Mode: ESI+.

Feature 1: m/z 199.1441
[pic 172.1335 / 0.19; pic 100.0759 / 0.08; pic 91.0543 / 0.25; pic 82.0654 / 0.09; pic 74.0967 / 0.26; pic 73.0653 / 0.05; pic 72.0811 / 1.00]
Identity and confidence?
The ion is C10H19N2O2+. Estimated probability 0.92. Retention time: 2.8 min.
Annotated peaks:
72.0811: C4H10N+
73.0653: C4H9O+
74.0967: C4H12N+
82.0654: C5H8N+
91.0543: C7H7+
100.0759: C5H10NO+ (C5H9NO lost)
172.1335: C9H18NO2+ (HCN lost)

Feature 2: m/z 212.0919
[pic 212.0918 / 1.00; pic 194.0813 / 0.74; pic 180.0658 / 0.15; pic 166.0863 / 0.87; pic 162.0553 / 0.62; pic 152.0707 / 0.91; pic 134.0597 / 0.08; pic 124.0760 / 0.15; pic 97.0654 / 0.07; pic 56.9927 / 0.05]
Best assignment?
C10H14NO4+; most likely C10H13NO4 as [M+H]+. No structure assigned. Estimated probability 0.91. Retention time: 2.8 min.
Annotated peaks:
97.0654: C6H9O+
124.0760: C7H10NO+ (C3H4O3 lost)
134.0597: C8H8NO+ (C2H6O3 lost)
152.0707: C8H10NO2+ (C2H4O2 lost)
162.0553: C9H8NO2+ (CH6O2 lost)
166.0863: C9H12NO2+ (CH2O2 lost)
180.0658: C9H10NO3+ (CH4O lost)
194.0813: C10H12NO3+ (H2O lost)
212.0918: precursor

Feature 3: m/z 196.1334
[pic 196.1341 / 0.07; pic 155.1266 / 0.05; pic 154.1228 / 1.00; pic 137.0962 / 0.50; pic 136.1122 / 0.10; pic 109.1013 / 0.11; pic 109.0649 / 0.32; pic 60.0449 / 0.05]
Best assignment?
The ion is C11H18NO2+. Estimated probability 1.00. Retention time: 2.8 min.
Annotated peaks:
60.0449: C2H6NO+
109.0649: C7H9O+ (C4H9NO lost)
109.1013: C8H13+ (C3H5NO2 lost)
136.1122: C9H14N+ (C2H4O2 lost)
137.0962: C9H13O+ (C2H5NO lost)
154.1228: C9H16NO+ (C2H2O lost)
196.1341: precursor

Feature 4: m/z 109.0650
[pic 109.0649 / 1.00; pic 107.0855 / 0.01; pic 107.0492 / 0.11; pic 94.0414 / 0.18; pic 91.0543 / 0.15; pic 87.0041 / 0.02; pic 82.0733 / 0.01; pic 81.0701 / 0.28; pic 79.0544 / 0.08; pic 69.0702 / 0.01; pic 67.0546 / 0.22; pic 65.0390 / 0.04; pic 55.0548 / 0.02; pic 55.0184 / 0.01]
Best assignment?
The ion is C7H9O+. Estimated probability 1.00. Retention time: 2.8 min.
Annotated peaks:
55.0548: C4H7+ (C3H2O lost)
65.0390: C5H5+ (C2H4O lost)
67.0546: C5H7+ (C2H2O lost)
79.0544: C6H7+ (CH2O lost)
81.0701: C6H9+ (CO lost)
91.0543: C7H7+ (H2O lost)
94.0414: C6H6O+•
109.0649: precursor

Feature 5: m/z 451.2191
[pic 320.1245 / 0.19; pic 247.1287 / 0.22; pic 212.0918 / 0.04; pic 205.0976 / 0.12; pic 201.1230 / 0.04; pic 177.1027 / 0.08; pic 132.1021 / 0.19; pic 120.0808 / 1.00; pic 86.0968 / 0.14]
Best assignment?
C21H31N4O7+; most likely C21H30N4O7 as [M+H]+. No structure assigned. Likely class: Polypeptides. Estimated probability 0.99. Retention time: 2.8 min.
Possible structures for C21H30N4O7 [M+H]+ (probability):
CC(C)CC(NC(=O)C(CC(=O)O)NC(=O)CNC(=O)C(N)Cc1ccccc1)C(=O)O (in silico), p=7%
CCC(C)C(NC(=O)C(CC(=O)O)NC(=O)CNC(=O)C(N)Cc1ccccc1)C(=O)O (in silico), p=3%
not listed, p=90%
Annotated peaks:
86.0968: C5H12N+
120.0808: C8H10N+
132.1021: C6H14NO2+
177.1027: C10H13N2O+
205.0976: C11H13N2O2+
212.0918: C10H14NO4+
247.1287: C10H19N2O5+
320.1245: C15H18N3O5+

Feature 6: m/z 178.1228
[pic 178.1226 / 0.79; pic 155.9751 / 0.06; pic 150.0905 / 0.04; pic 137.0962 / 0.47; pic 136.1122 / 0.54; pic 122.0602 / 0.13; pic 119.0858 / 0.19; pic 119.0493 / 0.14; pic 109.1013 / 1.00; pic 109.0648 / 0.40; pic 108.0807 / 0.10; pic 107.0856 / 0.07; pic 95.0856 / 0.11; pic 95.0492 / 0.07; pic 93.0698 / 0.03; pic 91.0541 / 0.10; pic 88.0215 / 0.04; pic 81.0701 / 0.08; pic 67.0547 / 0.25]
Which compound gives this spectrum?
The ion is C11H16NO+. Estimated probability 0.98. Retention time: 2.8 min.
Annotated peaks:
67.0547: C5H7+
81.0701: C6H9+ (C5H7NO lost)
91.0541: C7H7+ (C4H9NO lost)
95.0492: C6H7O+ (C5H9N lost)
95.0856: C7H11+ (C4H5NO lost)
107.0856: C8H11+ (C3H5NO lost)
108.0807: C7H10N+ (C4H6O lost)
109.0648: C7H9O+ (C4H7N lost)
109.1013: C8H13+ (C3H3NO lost)
119.0493: C8H7O+ (C3H9N lost)
119.0858: C9H11+ (C2H5NO lost)
122.0602: C7H8NO+ (C4H8 lost)
136.1122: C9H14N+ (C2H2O lost)
137.0962: C9H13O+ (C2H3N lost)
178.1226: precursor

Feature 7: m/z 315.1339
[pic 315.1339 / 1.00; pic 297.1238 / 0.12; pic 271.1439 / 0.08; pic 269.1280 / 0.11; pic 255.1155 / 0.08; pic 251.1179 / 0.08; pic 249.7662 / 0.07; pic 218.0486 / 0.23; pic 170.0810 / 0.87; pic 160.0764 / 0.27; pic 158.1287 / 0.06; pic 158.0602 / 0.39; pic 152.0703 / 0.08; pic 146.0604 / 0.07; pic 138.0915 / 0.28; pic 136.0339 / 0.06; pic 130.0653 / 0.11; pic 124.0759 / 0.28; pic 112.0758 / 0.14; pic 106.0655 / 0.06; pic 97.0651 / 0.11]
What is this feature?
C17H19N2O4+; most likely C17H18N2O4 as [M+H]+. No structure assigned. Estimated probability 0.85. Retention time: 2.9 min.
Annotated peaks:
97.0651: C6H9O+
106.0655: C7H8N+
112.0758: C6H10NO+
124.0759: C7H10NO+
130.0653: C9H8N+
138.0915: C8H12NO+
146.0604: C9H8NO+
152.0703: C8H10NO2+
158.0602: C10H8NO+
160.0764: C10H10NO+
170.0810: C8H12NO3+
251.1179: C16H15N2O+ (CH2O2 + H2O lost)
269.1280: C16H17N2O2+ (CH2O2 lost)
271.1439: C16H19N2O2+ (CO2 lost)
297.1238: C17H17N2O3+ (H2O lost)
315.1339: precursor

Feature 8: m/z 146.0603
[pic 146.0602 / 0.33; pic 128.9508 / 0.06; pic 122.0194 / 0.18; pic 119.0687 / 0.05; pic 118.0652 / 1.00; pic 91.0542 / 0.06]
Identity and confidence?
The ion is C9H8NO+. Likely class: Indoles and derivatives. Estimated probability 1.00. Retention time: 3.0 min.
Annotated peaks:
91.0542: C7H7+ (C2HNO lost)
118.0652: C8H8N+ (CO lost)
146.0602: precursor

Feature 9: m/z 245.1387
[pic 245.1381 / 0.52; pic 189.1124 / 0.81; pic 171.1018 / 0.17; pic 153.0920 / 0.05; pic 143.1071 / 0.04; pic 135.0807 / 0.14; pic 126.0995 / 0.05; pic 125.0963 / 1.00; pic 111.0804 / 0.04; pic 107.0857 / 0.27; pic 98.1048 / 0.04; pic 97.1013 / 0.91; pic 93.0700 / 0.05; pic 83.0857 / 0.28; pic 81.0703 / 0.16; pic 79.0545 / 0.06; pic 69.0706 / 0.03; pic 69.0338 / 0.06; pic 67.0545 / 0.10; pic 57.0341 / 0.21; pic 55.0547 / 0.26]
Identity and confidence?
The ion is C12H21O5+. Estimated probability 1.00. Retention time: 3.1 min.
Annotated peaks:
55.0547: C4H7+
57.0341: C3H5O+
67.0545: C5H7+
69.0338: C4H5O+
79.0545: C6H7+
81.0703: C6H9+
83.0857: C6H11+
93.0700: C7H9+
97.1013: C7H13+
107.0857: C8H11+
111.0804: C7H11O+
125.0963: C8H13O+
135.0807: C9H11O+
143.1071: C8H15O2+
153.0920: C9H13O2+ (C3H8O3 lost)
171.1018: C9H15O3+ (C3H6O2 lost)
189.1124: C9H17O4+ (C3H4O lost)
245.1381: precursor

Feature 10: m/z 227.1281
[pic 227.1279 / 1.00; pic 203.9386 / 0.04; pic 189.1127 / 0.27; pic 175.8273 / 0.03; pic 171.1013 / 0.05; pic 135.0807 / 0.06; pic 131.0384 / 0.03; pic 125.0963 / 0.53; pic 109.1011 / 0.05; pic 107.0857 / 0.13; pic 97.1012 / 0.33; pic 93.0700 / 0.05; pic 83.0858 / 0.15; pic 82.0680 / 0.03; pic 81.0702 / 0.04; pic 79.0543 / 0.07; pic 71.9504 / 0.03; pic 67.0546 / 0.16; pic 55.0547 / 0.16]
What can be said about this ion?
The ion is C12H19O4+. Possibly formed in the source. Estimated probability 0.99. Retention time: 3.2 min.
Annotated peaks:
55.0547: C4H7+
67.0546: C5H7+
79.0543: C6H7+
81.0702: C6H9+
83.0858: C6H11+
93.0700: C7H9+
97.1012: C7H13+
107.0857: C8H11+
109.1011: C8H13+
125.0963: C8H13O+
135.0807: C9H11O+ (C3H8O3 lost)
171.1013: C9H15O3+ (C3H4O lost)
189.1127: C9H17O4+ (C3H2 lost)
227.1279: precursor

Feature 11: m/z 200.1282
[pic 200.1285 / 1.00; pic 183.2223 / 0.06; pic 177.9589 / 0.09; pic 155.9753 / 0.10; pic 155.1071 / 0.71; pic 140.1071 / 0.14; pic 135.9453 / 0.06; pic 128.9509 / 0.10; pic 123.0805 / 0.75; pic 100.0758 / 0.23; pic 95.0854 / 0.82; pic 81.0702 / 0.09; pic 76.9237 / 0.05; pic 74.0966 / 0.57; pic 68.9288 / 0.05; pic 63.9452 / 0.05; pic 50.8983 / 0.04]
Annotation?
The ion is C10H18NO3+. Estimated probability 0.97. Retention time: 3.2 min.
Annotated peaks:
74.0966: C4H12N+
81.0702: C6H9+
95.0854: C7H11+
100.0758: C5H10NO+
123.0805: C8H11O+ (C2H7NO2 lost)
140.1071: C8H14NO+ (C2H4O2 lost)
155.1071: C9H15O2+ (CH3NO lost)
200.1285: precursor

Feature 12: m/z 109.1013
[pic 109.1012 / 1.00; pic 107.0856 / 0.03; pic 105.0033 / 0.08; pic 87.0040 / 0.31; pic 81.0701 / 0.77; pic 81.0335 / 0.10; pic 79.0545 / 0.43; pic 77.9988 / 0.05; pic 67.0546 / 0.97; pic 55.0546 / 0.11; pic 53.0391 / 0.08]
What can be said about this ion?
The ion is C8H13+. Estimated probability 1.00. Retention time: 3.2 min.
Annotated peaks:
53.0391: C4H5+ (C4H8 lost)
55.0546: C4H7+ (C4H6 lost)
67.0546: C5H7+ (C3H6 lost)
79.0545: C6H7+ (C2H6 lost)
81.0701: C6H9+ (C2H4 lost)
109.1012: precursor

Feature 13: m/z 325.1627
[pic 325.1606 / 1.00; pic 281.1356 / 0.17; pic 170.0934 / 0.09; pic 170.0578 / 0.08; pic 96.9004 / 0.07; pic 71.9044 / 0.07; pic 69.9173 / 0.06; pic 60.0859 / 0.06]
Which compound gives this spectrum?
No confident match or formula. Retention time: 3.2 min.

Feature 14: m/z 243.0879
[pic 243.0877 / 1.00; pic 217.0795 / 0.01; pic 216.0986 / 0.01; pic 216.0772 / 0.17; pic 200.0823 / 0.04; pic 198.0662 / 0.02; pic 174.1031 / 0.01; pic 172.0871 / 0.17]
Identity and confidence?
lumichrome, Cc1cc2nc3[nH]c(=O)[nH]c(=O)c3nc2cc1C; C12H10N4O2, [M+H]+. No standard was run. Likely class: Pteridines and derivatives. Estimated probability 0.95. Retention time: 3.2 min.
Possible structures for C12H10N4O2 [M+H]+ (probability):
lumichrome, Cc1cc2nc3[nH]c(=O)[nH]c(=O)c3nc2cc1C, p=95%
not listed, p=5%
Annotated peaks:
172.0871: C10H10N3+ (C2HNO2 lost)
198.0662: C11H8N3O+ (CH3NO lost)
200.0823: C11H10N3O+ (HNCO lost)
216.0772: C11H10N3O2+ (HCN lost)
243.0877: precursor

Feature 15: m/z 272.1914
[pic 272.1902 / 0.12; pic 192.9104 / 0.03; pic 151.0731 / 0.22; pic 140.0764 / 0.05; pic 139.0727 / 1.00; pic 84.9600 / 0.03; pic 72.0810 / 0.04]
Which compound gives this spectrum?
Unassigned. Retention time: 3.3 min.

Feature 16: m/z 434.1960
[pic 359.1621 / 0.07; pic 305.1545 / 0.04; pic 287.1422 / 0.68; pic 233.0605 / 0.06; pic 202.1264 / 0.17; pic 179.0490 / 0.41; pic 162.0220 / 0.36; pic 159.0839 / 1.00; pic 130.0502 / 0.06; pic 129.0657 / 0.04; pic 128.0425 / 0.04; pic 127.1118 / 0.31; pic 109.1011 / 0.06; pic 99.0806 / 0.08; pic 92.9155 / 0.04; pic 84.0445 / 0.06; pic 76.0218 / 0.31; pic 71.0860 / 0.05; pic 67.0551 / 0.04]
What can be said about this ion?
C18H32N3O7S+; most likely C18H31N3O7S as [M+H]+. No structure assigned. Likely class: Carboxylic acids and derivatives. Estimated probability 0.99. Retention time: 3.3 min.
Possible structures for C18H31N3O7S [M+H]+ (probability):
CCCCCC(=O)CCSCC(NC(=O)CCC(N)C(=O)O)C(=O)NCC(=O)O (in silico), p=21%
not listed, p=79%
Annotated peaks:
71.0860: C5H11+
76.0218: C2H6NS+
84.0445: C4H6NO+
99.0806: C6H11O+
109.1011: C8H13+
127.1118: C8H15O+
130.0502: C5H8NO3+
159.0839: C8H15OS+
162.0220: C5H8NO3S+
202.1264: C10H20NOS+
233.0605: C16H9O2+
287.1422: C13H23N2O3S+
305.1545: C13H25N2O4S+
359.1621: C16H27N2O5S+ (C2H5NO2 lost)

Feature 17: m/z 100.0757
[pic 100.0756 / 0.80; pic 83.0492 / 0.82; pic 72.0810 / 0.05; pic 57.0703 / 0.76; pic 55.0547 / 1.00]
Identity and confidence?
The ion is C5H10NO+. Estimated probability 1.00. Retention time: 3.4 min.
Annotated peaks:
55.0547: C4H7+ (CH3NO lost)
57.0703: C4H9+ (HNCO lost)
72.0810: C4H10N+ (CO lost)
83.0492: C5H7O+ (NH3 lost)
100.0756: precursor

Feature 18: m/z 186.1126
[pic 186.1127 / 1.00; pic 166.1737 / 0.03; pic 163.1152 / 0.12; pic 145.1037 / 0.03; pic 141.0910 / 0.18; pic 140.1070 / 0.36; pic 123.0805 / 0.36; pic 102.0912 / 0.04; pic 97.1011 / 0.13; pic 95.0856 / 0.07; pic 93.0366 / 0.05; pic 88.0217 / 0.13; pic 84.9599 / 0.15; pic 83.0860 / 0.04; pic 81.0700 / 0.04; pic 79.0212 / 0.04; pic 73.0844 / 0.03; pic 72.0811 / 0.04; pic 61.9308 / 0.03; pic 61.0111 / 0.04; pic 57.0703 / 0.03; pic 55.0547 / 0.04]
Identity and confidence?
The ion is C9H16NO3+. Estimated probability 0.96. Retention time: 3.5 min.
Annotated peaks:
55.0547: C4H7+
57.0703: C4H9+
72.0811: C4H10N+
81.0700: C6H9+
83.0860: C6H11+
95.0856: C7H11+ (C2H5NO3 lost)
97.1011: C7H13+ (C2H3NO3 lost)
102.0912: C5H12NO+ (C4H4O2 lost)
123.0805: C8H11O+ (CH5NO2 lost)
140.1070: C8H14NO+ (CH2O2 lost)
141.0910: C8H13O2+ (CH3NO lost)
186.1127: precursor

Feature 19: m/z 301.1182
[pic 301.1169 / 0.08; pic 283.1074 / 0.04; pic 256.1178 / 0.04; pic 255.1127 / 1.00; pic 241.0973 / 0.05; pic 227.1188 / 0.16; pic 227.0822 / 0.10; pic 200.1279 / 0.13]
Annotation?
C16H17N2O4+; most likely C16H16N2O4 as [M+H]+. No structure assigned. Estimated probability 0.83. Retention time: 3.5 min.
Possible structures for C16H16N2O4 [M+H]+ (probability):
C=CC1=C(C)C(=CC2=C(C)C(=CCC(=O)O)C(=O)N2)NC1=O (in silico), p=5%
C=CC1=C(C)C(=O)NC1=CC1=C(C)C(=CCC(=O)O)C(=O)N1 (in silico), p=5%
not listed, p=90%
Annotated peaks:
227.0822: C13H11N2O2+ (C3H6O2 lost)
227.1188: C14H15N2O+ (C2H2O3 lost)
241.0973: C14H13N2O2+ (C2H4O2 lost)
255.1127: C15H15N2O2+ (CH2O2 lost)
283.1074: C16H15N2O3+ (H2O lost)
301.1169: precursor

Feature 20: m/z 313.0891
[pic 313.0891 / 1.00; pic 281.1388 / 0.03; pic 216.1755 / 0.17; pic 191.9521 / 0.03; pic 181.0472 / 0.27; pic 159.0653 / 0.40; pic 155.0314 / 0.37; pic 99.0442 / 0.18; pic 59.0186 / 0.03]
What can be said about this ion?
C12H18NaO8+; most likely C12H18O8 as [M+Na]+. No structure assigned. Estimated probability 0.98. Retention time: 3.6 min.
Possible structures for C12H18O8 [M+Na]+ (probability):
COC(=O)CCC(=O)OCCOC(=O)CCC(=O)OC, p=17%
2-(2-acetyloxypropanoyloxy)ethyl 2-acetyloxypropanoate, CC(=O)OC(C)C(=O)OCCOC(=O)C(C)OC(C)=O, p=11%
2,3-diacetyloxypropyl 2-acetyloxypropanoate, CC(=O)OCC(COC(=O)C(C)OC(C)=O)OC(C)=O, p=10%
2-(3-acetyloxypropanoyloxy)ethyl 3-acetyloxypropanoate, CC(=O)OCCC(=O)OCCOC(=O)CCOC(C)=O, p=9%
not listed, p=53%
Annotated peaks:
99.0442: C5H7O2+
155.0314: C5H8NaO4+
159.0653: C7H11O4+
181.0472: C7H10NaO4+
313.0891: precursor

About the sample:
Organism: Mus musculus
Mass spectrometer: Q Exactive
Preparation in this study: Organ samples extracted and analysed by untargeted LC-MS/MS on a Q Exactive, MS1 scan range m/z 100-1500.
Sex: female
Material: lung
Dataset: ABX 3D Mouse Plates 22-28
MassIVE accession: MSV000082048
